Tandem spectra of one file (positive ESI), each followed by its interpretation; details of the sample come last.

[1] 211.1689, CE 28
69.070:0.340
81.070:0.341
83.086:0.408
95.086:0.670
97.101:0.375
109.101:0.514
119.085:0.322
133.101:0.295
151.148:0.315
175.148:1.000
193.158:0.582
The ion is C13H23O2+. Estimated probability 0.99.
Peak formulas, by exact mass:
193.158 C13H21O+ (H2O lost)
175.148 C13H19+ (2 H2O lost)
151.148 C11H19+ (C2H4O2 lost)
133.101 C10H13+ (C3H10O2 lost)
109.101 C8H13+
97.101 C7H13+
95.086 C7H11+
83.086 C6H11+
81.070 C6H9+
69.070 C5H9+

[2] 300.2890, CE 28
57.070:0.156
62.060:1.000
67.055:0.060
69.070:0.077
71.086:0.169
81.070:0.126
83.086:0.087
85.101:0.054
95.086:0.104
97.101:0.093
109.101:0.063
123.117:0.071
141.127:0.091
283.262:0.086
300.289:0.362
[M+H]+, C18H37NO2, CCCCCCCCCCCCCCCC(=O)NCCO, Palmitoylethanolamide [level 2] Chain, branch and double-bond positions are not determined. Compound class: Organic acids and derivatives / Carboximidic acids and derivatives.
Peak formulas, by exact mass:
300.289 C18H38NO2+ precursor
283.262 C18H35O2+ (NH3 lost)
123.117 C9H15+
109.101 C8H13+
97.101 C7H13+
95.086 C7H11+
85.101 C6H13+
83.086 C6H11+
81.070 C6H9+
71.086 C5H11+
69.070 C5H9+
67.055 C5H7+
62.060 C2H8NO+
57.070 C4H9+

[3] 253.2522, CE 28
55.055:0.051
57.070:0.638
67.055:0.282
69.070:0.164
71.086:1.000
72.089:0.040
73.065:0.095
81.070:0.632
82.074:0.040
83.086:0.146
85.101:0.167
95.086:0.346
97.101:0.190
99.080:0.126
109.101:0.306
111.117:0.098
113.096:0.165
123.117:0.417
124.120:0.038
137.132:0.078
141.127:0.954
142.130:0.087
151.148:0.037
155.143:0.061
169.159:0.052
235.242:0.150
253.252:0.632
The ion is C17H33O+. Class: Fatty Acyls. Estimated probability 1.00.
Peak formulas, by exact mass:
253.252 C17H33O+ precursor
235.242 C17H31+ (H2O lost)
169.159 C11H21O+ (C6H12 lost)
155.143 C10H19O+ (C7H14 lost)
141.127 C9H17O+
137.132 C10H17+
123.117 C9H15+
113.096 C7H13O+
111.117 C8H15+
109.101 C8H13+
99.080 C6H11O+
97.101 C7H13+
95.086 C7H11+
85.101 C6H13+
83.086 C6H11+
81.070 C6H9+
73.065 C4H9O+
71.086 C5H11+
69.070 C5H9+
67.055 C5H7+
57.070 C4H9+
55.055 C4H7+

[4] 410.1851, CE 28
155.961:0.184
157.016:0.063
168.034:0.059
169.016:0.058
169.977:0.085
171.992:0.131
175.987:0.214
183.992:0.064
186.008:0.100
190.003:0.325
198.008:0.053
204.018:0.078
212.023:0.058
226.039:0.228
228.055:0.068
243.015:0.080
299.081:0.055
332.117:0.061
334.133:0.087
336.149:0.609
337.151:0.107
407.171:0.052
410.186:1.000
No annotation.

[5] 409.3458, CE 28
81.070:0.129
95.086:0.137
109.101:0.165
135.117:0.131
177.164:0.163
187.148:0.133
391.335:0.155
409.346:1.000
The ion is C29H45O+. Estimated probability 0.98.
Peak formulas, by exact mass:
409.346 C29H45O+ precursor
391.335 C29H43+ (H2O lost)
187.148 C14H19+
177.164 C13H21+
135.117 C10H15+
109.101 C8H13+
95.086 C7H11+
81.070 C6H9+

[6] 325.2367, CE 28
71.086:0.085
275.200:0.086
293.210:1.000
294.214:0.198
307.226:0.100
Likely formula C19H32O4 ([M+H]+, ion C19H33O4+). Class: Fatty Acyls. Estimated probability 0.92.
Peak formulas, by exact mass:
307.226 C19H31O3+ (H2O lost)
293.210 C18H29O3+ (CH4O lost)
275.200 C18H27O2+ (CH6O2 lost)
71.086 C5H11+

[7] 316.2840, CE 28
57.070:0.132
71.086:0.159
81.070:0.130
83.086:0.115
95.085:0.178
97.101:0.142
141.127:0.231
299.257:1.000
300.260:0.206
Level 3: related to the [M+H]+ ion of Heptadecanoyl Ethanolamide, CCCCCCCCCCCCCCCCC(=O)NCCO, with +O -CH2 (+1.9793 Da). So [M+H]+ of C18H37NO3. The formula is firmer than the structure.
Peak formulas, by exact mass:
299.257 C18H35O3+ (NH3 lost)
97.101 C7H13+
95.085 C7H11+
83.086 C6H11+
81.070 C6H9+
71.086 C5H11+

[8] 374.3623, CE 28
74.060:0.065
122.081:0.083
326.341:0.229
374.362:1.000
The ion is C22H48NO3+. Estimated probability 0.94.
Peak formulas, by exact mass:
374.362 C22H48NO3+ precursor
326.341 C21H44NO+ (CH4O2 lost)
122.081 C4H12NO3+
74.060 C3H8NO+

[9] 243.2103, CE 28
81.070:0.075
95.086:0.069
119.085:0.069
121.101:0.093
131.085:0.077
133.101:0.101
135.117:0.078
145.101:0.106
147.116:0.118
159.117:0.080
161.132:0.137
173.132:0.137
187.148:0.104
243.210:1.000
The ion is C18H27+. Estimated probability 1.00.
Peak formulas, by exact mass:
243.210 C18H27+ precursor
187.148 C14H19+ (C4H8 lost)
173.132 C13H17+ (C5H10 lost)
161.132 C12H17+ (C6H10 lost)
159.117 C12H15+ (C6H12 lost)
147.116 C11H15+ (C7H12 lost)
145.101 C11H13+ (C7H14 lost)
135.117 C10H15+
133.101 C10H13+
131.085 C10H11+
121.101 C9H13+
119.085 C9H11+
95.086 C7H11+
81.070 C6H9+

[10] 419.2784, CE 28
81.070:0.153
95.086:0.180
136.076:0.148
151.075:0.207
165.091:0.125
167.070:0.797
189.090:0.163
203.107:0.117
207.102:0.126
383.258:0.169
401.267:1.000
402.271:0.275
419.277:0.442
The ion is C25H39O5+. Estimated probability 0.93.
Peak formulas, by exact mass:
419.277 C25H39O5+ precursor
401.267 C25H37O4+ (H2O lost)
383.258 C25H35O3+ (2 H2O lost)
207.102 C12H15O3+
203.107 C13H15O2+
189.090 C12H13O2+
167.070 C9H11O3+
165.091 C10H13O2+
151.075 C9H11O2+
95.086 C7H11+
81.070 C6H9+

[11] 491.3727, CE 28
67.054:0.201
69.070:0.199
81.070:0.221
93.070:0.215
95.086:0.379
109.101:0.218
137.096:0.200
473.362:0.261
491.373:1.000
The ion is C30H51O5+. Class: Prenol lipids. Estimated probability 0.93.
Peak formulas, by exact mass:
491.373 C30H51O5+ precursor
473.362 C30H49O4+ (H2O lost)
137.096 C9H13O+
109.101 C8H13+
95.086 C7H11+
93.070 C7H9+
81.070 C6H9+
69.070 C5H9+
67.054 C5H7+

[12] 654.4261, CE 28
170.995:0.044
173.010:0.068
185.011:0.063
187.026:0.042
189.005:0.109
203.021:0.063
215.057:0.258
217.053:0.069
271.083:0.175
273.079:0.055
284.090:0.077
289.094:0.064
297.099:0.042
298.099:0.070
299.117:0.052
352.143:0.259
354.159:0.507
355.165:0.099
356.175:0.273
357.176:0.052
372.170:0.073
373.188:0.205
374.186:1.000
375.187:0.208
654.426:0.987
Unassigned.

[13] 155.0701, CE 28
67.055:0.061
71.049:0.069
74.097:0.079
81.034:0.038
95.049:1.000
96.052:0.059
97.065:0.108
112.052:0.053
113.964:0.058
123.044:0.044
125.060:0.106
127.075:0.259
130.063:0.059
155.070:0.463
The ion is C8H11O3+. Estimated probability 1.00.
Peak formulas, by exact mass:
155.070 C8H11O3+ precursor
127.075 C7H11O2+ (CO lost)
125.060 C7H9O2+ (CH2O lost)
123.044 C7H7O2+ (CH4O lost)
97.065 C6H9O+ (C2H2O2 lost)
95.049 C6H7O+ (C2H4O2 lost)
71.049 C4H7O+ (C4H4O2 lost)
67.055 C5H7+ (C3H4O3 lost)

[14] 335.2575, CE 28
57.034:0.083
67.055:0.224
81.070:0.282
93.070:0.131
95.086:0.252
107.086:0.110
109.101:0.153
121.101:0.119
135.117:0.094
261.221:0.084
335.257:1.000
The ion is C21H35O3+. Estimated probability 1.00.
Peak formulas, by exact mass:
335.257 C21H35O3+ precursor
261.221 C18H29O+ (C3H6O2 lost)
135.117 C10H15+
121.101 C9H13+
109.101 C8H13+
107.086 C8H11+
95.086 C7H11+
93.070 C7H9+
81.070 C6H9+
67.055 C5H7+
57.034 C3H5O+

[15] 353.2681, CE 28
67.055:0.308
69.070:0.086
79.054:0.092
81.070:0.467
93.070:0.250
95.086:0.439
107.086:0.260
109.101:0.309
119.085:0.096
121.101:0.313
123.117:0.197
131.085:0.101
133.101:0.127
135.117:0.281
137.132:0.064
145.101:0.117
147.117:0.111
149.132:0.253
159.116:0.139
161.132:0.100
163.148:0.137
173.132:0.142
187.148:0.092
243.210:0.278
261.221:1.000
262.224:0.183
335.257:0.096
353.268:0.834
The ion is C21H37O4+. Class: Fatty Acyls. Estimated probability 1.00.
Peak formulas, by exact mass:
353.268 C21H37O4+ precursor
335.257 C21H35O3+ (H2O lost)
261.221 C18H29O+ (C3H8O3 lost)
243.210 C18H27+
187.148 C14H19+
173.132 C13H17+
163.148 C12H19+
161.132 C12H17+
159.116 C12H15+
149.132 C11H17+
147.117 C11H15+
145.101 C11H13+
137.132 C10H17+
135.117 C10H15+
133.101 C10H13+
131.085 C10H11+
123.117 C9H15+
121.101 C9H13+
119.085 C9H11+
109.101 C8H13+
107.086 C8H11+
95.086 C7H11+
93.070 C7H9+
81.070 C6H9+
79.054 C6H7+
69.070 C5H9+
67.055 C5H7+

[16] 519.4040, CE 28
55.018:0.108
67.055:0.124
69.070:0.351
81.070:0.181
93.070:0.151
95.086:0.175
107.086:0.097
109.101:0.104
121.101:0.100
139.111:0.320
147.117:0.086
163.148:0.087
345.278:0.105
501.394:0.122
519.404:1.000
Tentative composition C32H55O5+. Estimated probability 0.74.
Peak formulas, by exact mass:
519.404 C32H55O5+ precursor
501.394 C32H53O4+ (H2O lost)
345.278 C23H37O2+
163.148 C12H19+
147.117 C11H15+
139.111 C9H15O+
121.101 C9H13+
109.101 C8H13+
107.086 C8H11+
95.086 C7H11+
93.070 C7H9+
81.070 C6H9+
69.070 C5H9+
67.055 C5H7+
55.018 C3H3O+

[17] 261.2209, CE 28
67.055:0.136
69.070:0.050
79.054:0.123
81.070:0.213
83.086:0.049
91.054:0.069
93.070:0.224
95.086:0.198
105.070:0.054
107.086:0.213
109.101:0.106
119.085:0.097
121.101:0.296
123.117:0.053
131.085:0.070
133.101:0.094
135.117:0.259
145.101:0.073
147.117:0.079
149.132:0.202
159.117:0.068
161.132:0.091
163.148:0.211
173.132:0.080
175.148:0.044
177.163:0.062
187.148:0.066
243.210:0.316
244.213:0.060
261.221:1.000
The ion is C18H29O+. Estimated probability 1.00. Co-elutes with scan 15, which gives this ion as a fragment: possibly formed in the source.
Peak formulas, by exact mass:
261.221 C18H29O+ precursor
243.210 C18H27+ (H2O lost)
187.148 C14H19+ (C4H10O lost)
177.163 C13H21+ (C5H8O lost)
175.148 C13H19+ (C5H10O lost)
173.132 C13H17+ (C5H12O lost)
163.148 C12H19+ (C6H10O lost)
161.132 C12H17+
159.117 C12H15+
149.132 C11H17+
147.117 C11H15+
145.101 C11H13+
135.117 C10H15+
133.101 C10H13+
131.085 C10H11+
123.117 C9H15+
121.101 C9H13+
119.085 C9H11+
109.101 C8H13+
107.086 C8H11+
105.070 C8H9+
95.086 C7H11+
93.070 C7H9+
91.054 C7H7+
83.086 C6H11+
81.070 C6H9+
79.054 C6H7+
69.070 C5H9+
67.055 C5H7+

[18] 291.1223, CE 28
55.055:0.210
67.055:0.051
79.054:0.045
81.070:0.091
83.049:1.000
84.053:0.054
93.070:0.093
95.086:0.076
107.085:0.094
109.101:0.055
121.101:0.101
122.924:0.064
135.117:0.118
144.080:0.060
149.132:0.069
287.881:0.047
Likely formula C16H18O5 ([M+H]+, ion C16H19O5+). Estimated probability 0.77.
Peak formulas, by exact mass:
135.117 C10H15+
121.101 C9H13+
109.101 C8H13+
107.085 C8H11+
95.086 C7H11+
93.070 C7H9+
83.049 C5H7O+
81.070 C6H9+
79.054 C6H7+
67.055 C5H7+
55.055 C4H7+
